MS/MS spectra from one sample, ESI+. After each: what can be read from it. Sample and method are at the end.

{"spectrum": "S1", "energy": 30, "z": "1+", "selected_ion_mz": 361.1230, "msms": {"102.0553": [0.05, "C4H8NO2+"], "140.0704": [0.10, "C7H10NO2+"], "148.0602": [0.07, "C5H10NO4+"], "150.0547": [0.15, "C8H8NO2+"], "186.0758": [1.00, "C8H12NO4+"], "187.0791": 0.08, "196.0601": [0.09, "C9H10NO4+"], "297.1075": [0.13, "C13H17N2O6+ (CH2O2 + H2O lost)"], "315.1180": [0.57, "C13H19N2O7+ (CH2O2 lost)"], "316.1217": 0.11}}
ID: Best ion formula, uncertain: C14H21N2O9+. RT 770 s.

{"spectrum": "S2", "energy": 30, "z": "1+", "selected_ion_mz": 194.0843, "msms": {"72.0814": [0.55, "C4H10N+"], "105.0007": [0.04, "C3H5O2S+ (C4H11NO lost)"], "120.0114": [0.06, "C3H6NO2S+ (C4H10O lost)"], "123.0110": [0.19, "C3H7O3S+ (C4H9N lost)"], "146.0268": [0.12, "C5H8NO2S+ (C2H8O lost)"], "147.0044": 0.05, "148.0334": 0.03, "167.0700": 0.04, "167.1176": 0.04, "194.0842": [1.00, "C7H16NO3S+ (precursor)"]}}
ID: Best ion formula, uncertain: C7H16NO3S+. RT 775 s.

{"spectrum": "S3", "energy": 30, "z": "1+", "selected_ion_mz": 226.1546, "msms": {"70.0658": [0.06, "C4H8N+"], "84.0812": [0.05, "C5H10N+"], "99.0920": [0.05, "C5H11N2+"], "123.0805": [0.06, "C8H11O+"], "125.0709": [0.08, "C6H9N2O+"], "169.0855": 0.05, "209.1281": [1.00, "C11H17N2O2+ (NH3 lost)"], "210.1316": 0.13, "224.1277": 0.09, "226.1545": [0.61, "C11H20N3O2+ (precursor)"]}}
ID: C11H20N3O2+; most likely C11H19N3O2 as [M+H]+. No structure assigned. RT 775 s.

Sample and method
Organism: Mus musculus gut microbiota
Instrument: Thermo Q Exactive Orbitrap
Study design: Fecal microbiota from mice were cultured anaerobically with 13C-labelled inulin or 13C-cellulose to trace fiber-derived metabolites. The design pairs each mouse sample across the two fibers, and the culture medium was analysed by stable isotope-resolved metabolomics.
Material: culture medium of fecal microbiota
Time: 24 h
Dose: 4 g/L
Method: HILIC positive mode
Treatment: 13C-inulin
Data set: Analysis of metabolites in gut microbioal culture media and microbial cells
